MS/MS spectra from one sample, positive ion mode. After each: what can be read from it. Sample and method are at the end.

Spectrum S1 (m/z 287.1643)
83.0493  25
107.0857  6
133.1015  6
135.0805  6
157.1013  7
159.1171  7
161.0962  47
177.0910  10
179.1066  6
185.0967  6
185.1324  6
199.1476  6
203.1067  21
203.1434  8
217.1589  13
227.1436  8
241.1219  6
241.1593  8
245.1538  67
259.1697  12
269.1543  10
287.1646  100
Composition C18H23O3+; not identified further. RT 7.0 min.
Peak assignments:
m/z 287.1646 C18H23O3+ precursor
m/z 269.1543 C18H21O2+ loss of H2O
m/z 259.1697 C17H23O2+ loss of CO
m/z 245.1538 C16H21O2+ loss of C2H2O
m/z 241.1593 C17H21O+ loss of CH2O2
m/z 241.1219 C16H17O2+ loss of C2H6O
m/z 227.1436 C16H19O+ loss of C2H4O2
m/z 217.1589 C15H21O+ loss of C3H2O2
m/z 203.1434 C14H19O+ loss of C4H4O2
m/z 203.1067 C13H15O2+ loss of C5H8O
m/z 199.1476 C15H19+ loss of C3H4O3
m/z 185.1324 C14H17+
m/z 185.0967 C13H13O+
m/z 179.1066 C11H15O2+
m/z 177.0910 C11H13O2+
m/z 161.0962 C11H13O+
m/z 159.1171 C12H15+
m/z 157.1013 C12H13+
m/z 135.0805 C9H11O+
m/z 133.1015 C10H13+
m/z 107.0857 C8H11+
m/z 83.0493 C5H7O+

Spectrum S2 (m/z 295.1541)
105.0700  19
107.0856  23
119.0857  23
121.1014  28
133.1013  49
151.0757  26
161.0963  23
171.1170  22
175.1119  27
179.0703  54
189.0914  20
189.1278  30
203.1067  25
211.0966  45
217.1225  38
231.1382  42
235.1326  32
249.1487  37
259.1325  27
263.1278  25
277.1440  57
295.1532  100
Likely formula C16H22O5 ([M+H]+, ion C16H23O5+). RT 7.0 min.
Peak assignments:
m/z 295.1532 C16H23O5+ precursor
m/z 277.1440 C16H21O4+ loss of H2O
m/z 263.1278 C15H19O4+ loss of CH4O
m/z 259.1325 C16H19O3+ loss of 2 H2O
m/z 249.1487 C15H21O3+ loss of CH2O2
m/z 235.1326 C14H19O3+ loss of C2H4O2
m/z 231.1382 C15H19O2+ loss of CH2O2 + H2O
m/z 217.1225 C14H17O2+ loss of C2H6O3
m/z 211.0966 C11H15O4+ loss of C5H8O
m/z 203.1067 C13H15O2+ loss of C3H8O3
m/z 189.1278 C13H17O+
m/z 189.0914 C12H13O2+
m/z 179.0703 C10H11O3+
m/z 175.1119 C12H15O+
m/z 171.1170 C13H15+
m/z 161.0963 C11H13O+
m/z 151.0757 C9H11O2+
m/z 133.1013 C10H13+
m/z 121.1014 C9H13+
m/z 119.0857 C9H11+
m/z 107.0856 C8H11+
m/z 105.0700 C8H9+

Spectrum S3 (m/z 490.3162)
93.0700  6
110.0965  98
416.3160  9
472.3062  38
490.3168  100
Composition C28H44NO6+; not identified further. RT 7.1 min.
Peak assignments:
m/z 490.3168 C28H44NO6+ precursor
m/z 472.3062 C28H42NO5+ loss of H2O
m/z 416.3160 C26H42NO3+ loss of C2H2O3
m/z 110.0965 C7H12N+
m/z 93.0700 C7H9+

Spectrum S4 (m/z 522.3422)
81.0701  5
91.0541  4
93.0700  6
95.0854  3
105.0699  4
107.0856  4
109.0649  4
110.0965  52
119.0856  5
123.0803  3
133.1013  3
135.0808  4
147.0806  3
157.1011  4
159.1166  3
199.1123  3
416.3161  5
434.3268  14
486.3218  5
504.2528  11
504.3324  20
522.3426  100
Composition C29H48NO7+; not identified further. RT 7.1 min.
Peak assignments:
m/z 522.3426 C29H48NO7+ precursor
m/z 504.3324 C29H46NO6+ loss of H2O
m/z 486.3218 C29H44NO5+ loss of 2 H2O
m/z 434.3268 C26H44NO4+ loss of C3H4O3
m/z 416.3161 C26H42NO3+
m/z 199.1123 C14H15O+
m/z 159.1166 C12H15+
m/z 157.1011 C12H13+
m/z 147.0806 C10H11O+
m/z 135.0808 C9H11O+
m/z 133.1013 C10H13+
m/z 123.0803 C8H11O+
m/z 119.0856 C9H11+
m/z 110.0965 C7H12N+
m/z 109.0649 C7H9O+
m/z 107.0856 C8H11+
m/z 105.0699 C8H9+
m/z 95.0854 C7H11+
m/z 93.0700 C7H9+
m/z 91.0541 C7H7+
m/z 81.0701 C6H9+

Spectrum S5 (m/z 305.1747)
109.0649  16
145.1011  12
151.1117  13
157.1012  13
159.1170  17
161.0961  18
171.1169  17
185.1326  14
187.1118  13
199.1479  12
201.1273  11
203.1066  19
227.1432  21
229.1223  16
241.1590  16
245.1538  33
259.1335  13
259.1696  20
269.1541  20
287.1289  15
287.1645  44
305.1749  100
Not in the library, but it fragments like parthenolide (C=C1C(=O)OC2C1CCC(C)=CCCC1(C)OC21) offset by +56.0262 = +C3H4O. That gives C18H24O4 ([M+H]+). The formula is firmer than the structure. RT 7.1 min.
Peak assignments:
m/z 305.1749 C18H25O4+ precursor
m/z 287.1645 C18H23O3+ loss of H2O
m/z 269.1541 C18H21O2+ loss of 2 H2O
m/z 259.1696 C17H23O2+ loss of CH2O2
m/z 259.1335 C16H19O3+ loss of C2H6O
m/z 245.1538 C16H21O2+ loss of C2H4O2
m/z 241.1590 C17H21O+ loss of CH2O2 + H2O
m/z 229.1223 C15H17O2+ loss of C3H8O2
m/z 227.1432 C16H19O+ loss of C2H6O3
m/z 203.1066 C13H15O2+
m/z 201.1273 C14H17O+
m/z 187.1118 C13H15O+
m/z 185.1326 C14H17+
m/z 171.1169 C13H15+
m/z 161.0961 C11H13O+
m/z 159.1170 C12H15+
m/z 157.1012 C12H13+
m/z 151.1117 C10H15O+
m/z 109.0649 C7H9O+

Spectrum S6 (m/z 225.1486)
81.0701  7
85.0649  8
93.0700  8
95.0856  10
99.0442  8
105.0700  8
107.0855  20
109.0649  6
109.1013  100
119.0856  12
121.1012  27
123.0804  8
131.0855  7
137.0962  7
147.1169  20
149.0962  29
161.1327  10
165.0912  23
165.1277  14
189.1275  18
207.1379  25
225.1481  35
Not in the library, but it fragments like 7-methylidene-10-oxo-4-propan-2-ylundec-5-enoic acid (C=C(C=CC(CCC(=O)O)C(C)C)CCC(C)=O) offset by -28.0313 = -C2H4. Formula C13H20O3, [M+H]+. The scaffold is a hypothesis. RT 7.1 min.
Peak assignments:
m/z 225.1481 C13H21O3+ precursor
m/z 207.1379 C13H19O2+ loss of H2O
m/z 189.1275 C13H17O+ loss of 2 H2O
m/z 165.1277 C11H17O+ loss of C2H4O2
m/z 165.0912 C10H13O2+ loss of C3H8O
m/z 161.1327 C12H17+ loss of CH2O2 + H2O
m/z 149.0962 C10H13O+ loss of C3H8O2
m/z 147.1169 C11H15+ loss of C2H6O3
m/z 137.0962 C9H13O+ loss of C4H8O2
m/z 131.0855 C10H11+ loss of C3H10O3
m/z 123.0804 C8H11O+
m/z 121.1012 C9H13+
m/z 119.0856 C9H11+
m/z 109.1013 C8H13+
m/z 109.0649 C7H9O+
m/z 107.0855 C8H11+
m/z 105.0700 C8H9+
m/z 99.0442 C5H7O2+
m/z 95.0856 C7H11+
m/z 93.0700 C7H9+
m/z 85.0649 C5H9O+
m/z 81.0701 C6H9+

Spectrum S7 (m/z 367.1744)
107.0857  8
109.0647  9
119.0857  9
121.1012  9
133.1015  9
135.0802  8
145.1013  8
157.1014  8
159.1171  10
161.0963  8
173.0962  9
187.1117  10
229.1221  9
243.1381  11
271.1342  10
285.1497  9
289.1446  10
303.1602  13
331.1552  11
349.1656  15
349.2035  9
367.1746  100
Composition C19H27O7+; not identified further. RT 7.1 min.
Peak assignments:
m/z 367.1746 C19H27O7+ precursor
m/z 349.1656 C19H25O6+ loss of H2O
m/z 331.1552 C19H23O5+ loss of 2 H2O
m/z 303.1602 C18H23O4+ loss of CH2O2 + H2O
m/z 289.1446 C17H21O4+ loss of C2H6O3
m/z 285.1497 C18H21O3+ loss of CH6O4
m/z 243.1381 C16H19O2+
m/z 229.1221 C15H17O2+
m/z 187.1117 C13H15O+
m/z 173.0962 C12H13O+
m/z 161.0963 C11H13O+
m/z 159.1171 C12H15+
m/z 157.1014 C12H13+
m/z 135.0802 C9H11O+
m/z 133.1015 C10H13+
m/z 121.1012 C9H13+
m/z 119.0857 C9H11+
m/z 109.0647 C7H9O+
m/z 107.0857 C8H11+

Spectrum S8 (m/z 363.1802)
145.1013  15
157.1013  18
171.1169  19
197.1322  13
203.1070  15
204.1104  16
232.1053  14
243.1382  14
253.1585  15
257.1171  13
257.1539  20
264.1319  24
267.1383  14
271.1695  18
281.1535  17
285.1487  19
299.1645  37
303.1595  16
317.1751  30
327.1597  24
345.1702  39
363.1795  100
Likely formula C20H26O6 ([M+H]+, ion C20H27O6+). RT 7.1 min.
Peak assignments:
m/z 363.1795 C20H27O6+ precursor
m/z 345.1702 C20H25O5+ loss of H2O
m/z 327.1597 C20H23O4+ loss of 2 H2O
m/z 317.1751 C19H25O4+ loss of CH2O2
m/z 303.1595 C18H23O4+ loss of C2H4O2
m/z 299.1645 C19H23O3+ loss of CH2O2 + H2O
m/z 285.1487 C18H21O3+ loss of C2H6O3
m/z 281.1535 C19H21O2+ loss of CH6O4
m/z 271.1695 C18H23O2+ loss of C2H4O4
m/z 267.1383 C18H19O2+ loss of C2H8O4
m/z 257.1539 C17H21O2+
m/z 257.1171 C16H17O3+
m/z 253.1585 C18H21O+
m/z 243.1382 C16H19O2+
m/z 203.1070 C13H15O2+
m/z 197.1322 C15H17+
m/z 171.1169 C13H15+
m/z 157.1013 C12H13+

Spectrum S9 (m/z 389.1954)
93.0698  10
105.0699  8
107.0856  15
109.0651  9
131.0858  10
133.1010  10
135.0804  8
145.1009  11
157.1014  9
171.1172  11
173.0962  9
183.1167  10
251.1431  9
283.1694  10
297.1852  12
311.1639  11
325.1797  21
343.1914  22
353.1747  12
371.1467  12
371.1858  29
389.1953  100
Composition C22H29O6+; not identified further. RT 7.1 min.
Peak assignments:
m/z 389.1953 C22H29O6+ precursor
m/z 371.1858 C22H27O5+ loss of H2O
m/z 353.1747 C22H25O4+ loss of 2 H2O
m/z 343.1914 C21H27O4+ loss of CH2O2
m/z 325.1797 C21H25O3+ loss of CH2O2 + H2O
m/z 311.1639 C20H23O3+ loss of C2H6O3
m/z 297.1852 C20H25O2+ loss of C2H4O4
m/z 283.1694 C19H23O2+
m/z 251.1431 C18H19O+
m/z 183.1167 C14H15+
m/z 173.0962 C12H13O+
m/z 171.1172 C13H15+
m/z 157.1014 C12H13+
m/z 135.0804 C9H11O+
m/z 133.1010 C10H13+
m/z 131.0858 C10H11+
m/z 109.0651 C7H9O+
m/z 107.0856 C8H11+
m/z 105.0699 C8H9+
m/z 93.0698 C7H9+

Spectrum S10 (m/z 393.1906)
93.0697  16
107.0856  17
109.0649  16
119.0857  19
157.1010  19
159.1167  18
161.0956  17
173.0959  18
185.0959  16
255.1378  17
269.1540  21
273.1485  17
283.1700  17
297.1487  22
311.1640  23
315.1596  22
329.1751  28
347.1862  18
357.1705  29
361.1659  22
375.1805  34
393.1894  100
Likely formula C21H28O7 ([M+H]+, ion C21H29O7+). RT 7.2 min.
Peak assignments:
m/z 393.1894 C21H29O7+ precursor
m/z 375.1805 C21H27O6+ loss of H2O
m/z 361.1659 C20H25O6+ loss of CH4O
m/z 357.1705 C21H25O5+ loss of 2 H2O
m/z 347.1862 C20H27O5+ loss of CH2O2
m/z 329.1751 C20H25O4+ loss of CH2O2 + H2O
m/z 315.1596 C19H23O4+ loss of C2H6O3
m/z 311.1640 C20H23O3+ loss of CH6O4
m/z 297.1487 C19H21O3+ loss of C2H8O4
m/z 283.1700 C19H23O2+
m/z 273.1485 C17H21O3+
m/z 269.1540 C18H21O2+
m/z 255.1378 C17H19O2+
m/z 185.0959 C13H13O+
m/z 173.0959 C12H13O+
m/z 161.0956 C11H13O+
m/z 159.1167 C12H15+
m/z 157.1010 C12H13+
m/z 119.0857 C9H11+
m/z 109.0649 C7H9O+
m/z 107.0856 C8H11+
m/z 93.0697 C7H9+

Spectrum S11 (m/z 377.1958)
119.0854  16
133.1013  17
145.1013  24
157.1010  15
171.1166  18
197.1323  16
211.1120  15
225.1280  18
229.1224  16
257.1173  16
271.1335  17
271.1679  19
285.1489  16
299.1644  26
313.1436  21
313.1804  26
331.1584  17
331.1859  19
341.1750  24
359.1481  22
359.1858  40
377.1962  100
Composition C21H29O6+; not identified further. Class: Prenol lipids. RT 7.2 min.
Peak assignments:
m/z 377.1962 C21H29O6+ precursor
m/z 359.1858 C21H27O5+ loss of H2O
m/z 341.1750 C21H25O4+ loss of 2 H2O
m/z 313.1804 C20H25O3+ loss of CH2O2 + H2O
m/z 313.1436 C19H21O4+ loss of C2H8O2
m/z 299.1644 C19H23O3+ loss of C2H6O3
m/z 285.1489 C18H21O3+ loss of C3H8O3
m/z 271.1335 C17H19O3+
m/z 257.1173 C16H17O3+
m/z 229.1224 C15H17O2+
m/z 225.1280 C16H17O+
m/z 211.1120 C15H15O+
m/z 197.1323 C15H17+
m/z 171.1166 C13H15+
m/z 157.1010 C12H13+
m/z 133.1013 C10H13+
m/z 119.0854 C9H11+

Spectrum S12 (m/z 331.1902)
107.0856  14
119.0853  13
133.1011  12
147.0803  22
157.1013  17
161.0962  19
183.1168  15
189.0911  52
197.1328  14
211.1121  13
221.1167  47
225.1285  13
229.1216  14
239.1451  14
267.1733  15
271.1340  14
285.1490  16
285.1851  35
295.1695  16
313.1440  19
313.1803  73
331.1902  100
Composition C20H27O4+; not identified further. RT 7.2 min.
Peak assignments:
m/z 331.1902 C20H27O4+ precursor
m/z 313.1803 C20H25O3+ loss of H2O
m/z 295.1695 C20H23O2+ loss of 2 H2O
m/z 285.1851 C19H25O2+ loss of CH2O2
m/z 285.1490 C18H21O3+ loss of C2H6O
m/z 271.1340 C17H19O3+ loss of C3H8O
m/z 229.1216 C15H17O2+
m/z 225.1285 C16H17O+
m/z 221.1167 C13H17O3+
m/z 211.1121 C15H15O+
m/z 197.1328 C15H17+
m/z 189.0911 C12H13O2+
m/z 183.1168 C14H15+
m/z 161.0962 C11H13O+
m/z 157.1013 C12H13+
m/z 147.0803 C10H11O+
m/z 133.1011 C10H13+
m/z 119.0853 C9H11+
m/z 107.0856 C8H11+

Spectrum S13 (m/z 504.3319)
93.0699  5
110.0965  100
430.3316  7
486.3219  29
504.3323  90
Composition C29H46NO6+; not identified further. RT 7.3 min.
Peak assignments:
m/z 504.3323 C29H46NO6+ precursor
m/z 486.3219 C29H44NO5+ loss of H2O
m/z 430.3316 C27H44NO3+ loss of C2H2O3
m/z 110.0965 C7H12N+
m/z 93.0699 C7H9+

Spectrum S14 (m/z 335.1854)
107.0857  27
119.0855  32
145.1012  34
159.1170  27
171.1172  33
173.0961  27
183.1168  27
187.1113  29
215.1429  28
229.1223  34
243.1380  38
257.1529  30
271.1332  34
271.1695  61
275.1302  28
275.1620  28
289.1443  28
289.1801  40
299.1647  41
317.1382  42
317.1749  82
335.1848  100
Composition C19H27O5+; not identified further. RT 7.3 min.
Peak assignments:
m/z 335.1848 C19H27O5+ precursor
m/z 317.1749 C19H25O4+ loss of H2O
m/z 299.1647 C19H23O3+ loss of 2 H2O
m/z 289.1801 C18H25O3+ loss of CH2O2
m/z 289.1443 C17H21O4+ loss of C2H6O
m/z 271.1695 C18H23O2+ loss of CH2O2 + H2O
m/z 271.1332 C17H19O3+ loss of C2H8O2
m/z 257.1529 C17H21O2+ loss of C2H6O3
m/z 243.1380 C16H19O2+ loss of C3H8O3
m/z 229.1223 C15H17O2+
m/z 215.1429 C15H19O+
m/z 187.1113 C13H15O+
m/z 183.1168 C14H15+
m/z 173.0961 C12H13O+
m/z 171.1172 C13H15+
m/z 159.1170 C12H15+
m/z 119.0855 C9H11+
m/z 107.0857 C8H11+

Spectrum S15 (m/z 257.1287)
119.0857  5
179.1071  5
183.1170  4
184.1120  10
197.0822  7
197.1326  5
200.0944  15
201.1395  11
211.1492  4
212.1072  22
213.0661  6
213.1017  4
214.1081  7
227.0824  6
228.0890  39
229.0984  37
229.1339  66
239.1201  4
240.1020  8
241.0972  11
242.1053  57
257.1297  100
Composition C15H17N2O2+; not identified further. RT 7.3 min.
Peak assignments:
m/z 257.1297 C15H17N2O2+ precursor
m/z 242.1053 C14H14N2O2+•
m/z 241.0972 C14H13N2O2+ loss of CH4
m/z 240.1020 C15H14NO2+ loss of NH3
m/z 229.1339 C14H17N2O+ loss of CO
m/z 228.0890 C13H12N2O2+•
m/z 227.0824 C13H11N2O2+ loss of C2H6
m/z 213.1017 C13H13N2O+ loss of C2H4O
m/z 213.0661 C12H9N2O2+ loss of C3H8
m/z 212.1072 C14H14NO+ loss of CH3NO
m/z 201.1395 C13H17N2+ loss of C2O2
m/z 200.0944 C12H12N2O+•
m/z 184.1120 C13H14N+ loss of C2H3NO2
m/z 183.1170 C14H15+ loss of CH2N2O2
m/z 179.1071 C11H15O2+ loss of C4H2N2
m/z 119.0857 C9H11+

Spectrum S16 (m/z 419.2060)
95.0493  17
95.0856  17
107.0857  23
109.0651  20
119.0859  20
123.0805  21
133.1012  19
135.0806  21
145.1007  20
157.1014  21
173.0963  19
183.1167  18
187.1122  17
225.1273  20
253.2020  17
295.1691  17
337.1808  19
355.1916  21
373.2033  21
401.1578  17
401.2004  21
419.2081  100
Composition C23H31O7+; not identified further. RT 7.3 min.
Peak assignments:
m/z 419.2081 C23H31O7+ precursor
m/z 355.1916 C22H27O4+ loss of CH2O2 + H2O
m/z 337.1808 C22H25O3+ loss of CH6O4
m/z 295.1691 C20H23O2+
m/z 225.1273 C16H17O+
m/z 187.1122 C13H15O+
m/z 183.1167 C14H15+
m/z 173.0963 C12H13O+
m/z 157.1014 C12H13+
m/z 135.0806 C9H11O+
m/z 133.1012 C10H13+
m/z 123.0805 C8H11O+
m/z 119.0859 C9H11+
m/z 109.0651 C7H9O+
m/z 107.0857 C8H11+
m/z 95.0856 C7H11+
m/z 95.0493 C6H7O+

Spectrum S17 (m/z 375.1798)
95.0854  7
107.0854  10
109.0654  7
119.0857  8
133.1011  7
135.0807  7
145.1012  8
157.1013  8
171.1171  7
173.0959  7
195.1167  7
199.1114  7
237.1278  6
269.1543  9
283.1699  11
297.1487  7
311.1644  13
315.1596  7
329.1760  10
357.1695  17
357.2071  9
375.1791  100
Composition C21H27O6+; not identified further. RT 7.4 min.
Peak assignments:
m/z 375.1791 C21H27O6+ precursor
m/z 357.1695 C21H25O5+ loss of H2O
m/z 329.1760 C20H25O4+ loss of CH2O2
m/z 315.1596 C19H23O4+ loss of C2H4O2
m/z 311.1644 C20H23O3+ loss of CH2O2 + H2O
m/z 297.1487 C19H21O3+ loss of C2H6O3
m/z 283.1699 C19H23O2+ loss of C2H4O4
m/z 269.1543 C18H21O2+
m/z 237.1278 C17H17O+
m/z 199.1114 C14H15O+
m/z 195.1167 C15H15+
m/z 173.0959 C12H13O+
m/z 171.1171 C13H15+
m/z 157.1013 C12H13+
m/z 135.0807 C9H11O+
m/z 133.1011 C10H13+
m/z 119.0857 C9H11+
m/z 109.0654 C7H9O+
m/z 107.0854 C8H11+
m/z 95.0854 C7H11+

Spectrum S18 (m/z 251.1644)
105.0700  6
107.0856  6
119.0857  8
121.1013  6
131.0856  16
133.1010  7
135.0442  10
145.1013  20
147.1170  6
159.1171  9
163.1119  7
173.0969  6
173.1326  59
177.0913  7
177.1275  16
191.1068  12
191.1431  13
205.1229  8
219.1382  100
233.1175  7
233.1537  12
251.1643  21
Likely formula C15H22O3 ([M+H]+, ion C15H23O3+). RT 7.4 min.
Peak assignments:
m/z 251.1643 C15H23O3+ precursor
m/z 233.1537 C15H21O2+ loss of H2O
m/z 219.1382 C14H19O2+ loss of CH4O
m/z 205.1229 C13H17O2+ loss of C2H6O
m/z 191.1431 C13H19O+ loss of C2H4O2
m/z 191.1068 C12H15O2+ loss of C3H8O
m/z 177.1275 C12H17O+ loss of C3H6O2
m/z 177.0913 C11H13O2+ loss of C4H10O
m/z 173.1326 C13H17+ loss of C2H6O3
m/z 173.0969 C12H13O+ loss of C3H10O2
m/z 163.1119 C11H15O+ loss of C4H8O2
m/z 159.1171 C12H15+ loss of C3H8O3
m/z 147.1170 C11H15+
m/z 135.0442 C8H7O2+
m/z 133.1010 C10H13+
m/z 131.0856 C10H11+
m/z 121.1013 C9H13+
m/z 119.0857 C9H11+
m/z 107.0856 C8H11+
m/z 105.0700 C8H9+

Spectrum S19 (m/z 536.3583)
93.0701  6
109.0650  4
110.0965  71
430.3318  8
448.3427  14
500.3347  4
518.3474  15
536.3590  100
Composition C30H50NO7+; not identified further. RT 7.4 min.
Peak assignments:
m/z 536.3590 C30H50NO7+ precursor
m/z 518.3474 C30H48NO6+ loss of H2O
m/z 448.3427 C27H46NO4+ loss of C3H4O3
m/z 430.3318 C27H44NO3+
m/z 110.0965 C7H12N+
m/z 109.0650 C7H9O+
m/z 93.0701 C7H9+

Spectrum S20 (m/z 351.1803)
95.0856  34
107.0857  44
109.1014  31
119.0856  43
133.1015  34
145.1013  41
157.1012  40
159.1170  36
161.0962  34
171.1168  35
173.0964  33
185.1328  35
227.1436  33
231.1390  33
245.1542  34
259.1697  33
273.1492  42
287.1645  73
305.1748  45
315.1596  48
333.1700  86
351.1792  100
Likely formula C19H26O6 ([M+H]+, ion C19H27O6+). RT 7.4 min.
Peak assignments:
m/z 351.1792 C19H27O6+ precursor
m/z 333.1700 C19H25O5+ loss of H2O
m/z 315.1596 C19H23O4+ loss of 2 H2O
m/z 305.1748 C18H25O4+ loss of CH2O2
m/z 287.1645 C18H23O3+ loss of CH2O2 + H2O
m/z 273.1492 C17H21O3+ loss of C2H6O3
m/z 259.1697 C17H23O2+ loss of C2H4O4
m/z 245.1542 C16H21O2+
m/z 231.1390 C15H19O2+
m/z 227.1436 C16H19O+
m/z 185.1328 C14H17+
m/z 173.0964 C12H13O+
m/z 171.1168 C13H15+
m/z 161.0962 C11H13O+
m/z 159.1170 C12H15+
m/z 157.1012 C12H13+
m/z 133.1015 C10H13+
m/z 119.0856 C9H11+
m/z 109.1014 C8H13+
m/z 107.0857 C8H11+
m/z 95.0856 C7H11+

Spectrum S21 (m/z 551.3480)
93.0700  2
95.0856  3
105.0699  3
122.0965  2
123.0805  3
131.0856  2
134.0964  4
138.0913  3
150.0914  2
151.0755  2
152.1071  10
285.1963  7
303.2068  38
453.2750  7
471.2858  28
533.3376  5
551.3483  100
Composition C33H47N2O5+; not identified further. RT 7.4 min.
Peak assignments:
m/z 551.3483 C33H47N2O5+ precursor
m/z 533.3376 C33H45N2O4+ loss of H2O
m/z 471.2858 C27H39N2O5+ loss of C6H8
m/z 453.2750 C27H37N2O4+ loss of C6H10O
m/z 303.2068 C18H27N2O2+
m/z 285.1963 C18H25N2O+
m/z 152.1071 C9H14NO+
m/z 151.0755 C9H11O2+
m/z 150.0914 C9H12NO+
m/z 138.0913 C8H12NO+
m/z 134.0964 C9H12N+
m/z 131.0856 C10H11+
m/z 123.0805 C8H11O+
m/z 122.0965 C8H12N+
m/z 105.0699 C8H9+
m/z 95.0856 C7H11+
m/z 93.0700 C7H9+

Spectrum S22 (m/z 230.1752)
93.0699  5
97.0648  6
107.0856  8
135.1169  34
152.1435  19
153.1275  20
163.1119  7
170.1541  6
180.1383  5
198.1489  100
Likely formula C12H23NO3 ([M+H]+, ion C12H24NO3+). Class: Fatty Acyls. RT 7.4 min.
Peak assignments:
m/z 198.1489 C11H20NO2+ loss of CH4O
m/z 180.1383 C11H18NO+ loss of CH6O2
m/z 170.1541 C10H20NO+ loss of C2H4O2
m/z 163.1119 C11H15O+ loss of CH9NO2
m/z 153.1275 C10H17O+ loss of C2H7NO2
m/z 152.1435 C10H18N+ loss of C2H6O3
m/z 135.1169 C10H15+ loss of C2H9NO3
m/z 107.0856 C8H11+
m/z 97.0648 C6H9O+
m/z 93.0699 C7H9+

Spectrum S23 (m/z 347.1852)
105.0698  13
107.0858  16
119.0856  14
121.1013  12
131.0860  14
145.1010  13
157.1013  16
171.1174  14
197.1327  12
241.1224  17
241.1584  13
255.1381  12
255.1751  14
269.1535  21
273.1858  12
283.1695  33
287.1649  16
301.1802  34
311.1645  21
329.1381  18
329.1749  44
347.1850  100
Composition C20H27O5+; not identified further. RT 7.5 min.
Peak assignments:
m/z 347.1850 C20H27O5+ precursor
m/z 329.1749 C20H25O4+ loss of H2O
m/z 311.1645 C20H23O3+ loss of 2 H2O
m/z 301.1802 C19H25O3+ loss of CH2O2
m/z 287.1649 C18H23O3+ loss of C2H4O2
m/z 283.1695 C19H23O2+ loss of CH2O2 + H2O
m/z 273.1858 C18H25O2+ loss of C2H2O3
m/z 269.1535 C18H21O2+ loss of C2H6O3
m/z 255.1751 C18H23O+ loss of C2H4O4
m/z 255.1381 C17H19O2+ loss of C3H8O3
m/z 241.1584 C17H21O+
m/z 241.1224 C16H17O2+
m/z 197.1327 C15H17+
m/z 171.1174 C13H15+
m/z 157.1013 C12H13+
m/z 131.0860 C10H11+
m/z 121.1013 C9H13+
m/z 119.0856 C9H11+
m/z 107.0858 C8H11+
m/z 105.0698 C8H9+

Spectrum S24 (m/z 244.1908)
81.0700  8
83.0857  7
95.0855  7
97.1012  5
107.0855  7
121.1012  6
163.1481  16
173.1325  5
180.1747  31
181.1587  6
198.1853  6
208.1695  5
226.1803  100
Likely formula C13H25NO3 ([M+H]+, ion C13H26NO3+). Class: Fatty Acyls. RT 7.5 min.
Ranked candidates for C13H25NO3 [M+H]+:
13-amino-13-oxotridecanoic acid, NC(=O)CCCCCCCCCCCC(=O)O (in silico) 0.21
none of these 0.79
Peak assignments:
m/z 226.1803 C13H24NO2+ loss of H2O
m/z 208.1695 C13H22NO+ loss of 2 H2O
m/z 198.1853 C12H24NO+ loss of CH2O2
m/z 181.1587 C12H21O+ loss of CH5NO2
m/z 180.1747 C12H22N+ loss of CH2O2 + H2O
m/z 173.1325 C13H17+ loss of H9NO3
m/z 163.1481 C12H19+ loss of CH7NO3
m/z 121.1012 C9H13+
m/z 107.0855 C8H11+
m/z 97.1012 C7H13+
m/z 95.0855 C7H11+
m/z 83.0857 C6H11+
m/z 81.0700 C6H9+

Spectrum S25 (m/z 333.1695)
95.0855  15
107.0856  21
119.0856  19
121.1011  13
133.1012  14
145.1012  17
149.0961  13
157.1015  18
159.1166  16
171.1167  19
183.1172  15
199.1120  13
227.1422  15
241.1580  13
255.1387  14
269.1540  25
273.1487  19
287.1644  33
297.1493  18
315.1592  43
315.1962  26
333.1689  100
Composition C19H25O5+; not identified further. RT 7.5 min.
Peak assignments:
m/z 333.1689 C19H25O5+ precursor
m/z 315.1592 C19H23O4+ loss of H2O
m/z 297.1493 C19H21O3+ loss of 2 H2O
m/z 287.1644 C18H23O3+ loss of CH2O2
m/z 273.1487 C17H21O3+ loss of C2H4O2
m/z 269.1540 C18H21O2+ loss of CH2O2 + H2O
m/z 255.1387 C17H19O2+ loss of C2H6O3
m/z 241.1580 C17H21O+ loss of C2H4O4
m/z 199.1120 C14H15O+
m/z 183.1172 C14H15+
m/z 171.1167 C13H15+
m/z 159.1166 C12H15+
m/z 157.1015 C12H13+
m/z 149.0961 C10H13O+
m/z 133.1012 C10H13+
m/z 121.1011 C9H13+
m/z 119.0856 C9H11+
m/z 107.0856 C8H11+
m/z 95.0855 C7H11+

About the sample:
Source given for the study: environmental samples
Mass spectrometer: Q Exactive
Preparation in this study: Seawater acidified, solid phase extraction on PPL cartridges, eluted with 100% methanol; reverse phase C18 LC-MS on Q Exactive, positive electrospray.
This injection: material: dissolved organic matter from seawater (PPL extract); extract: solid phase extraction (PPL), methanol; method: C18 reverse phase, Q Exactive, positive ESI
Data set: Lab ETNP 2017 and 2018
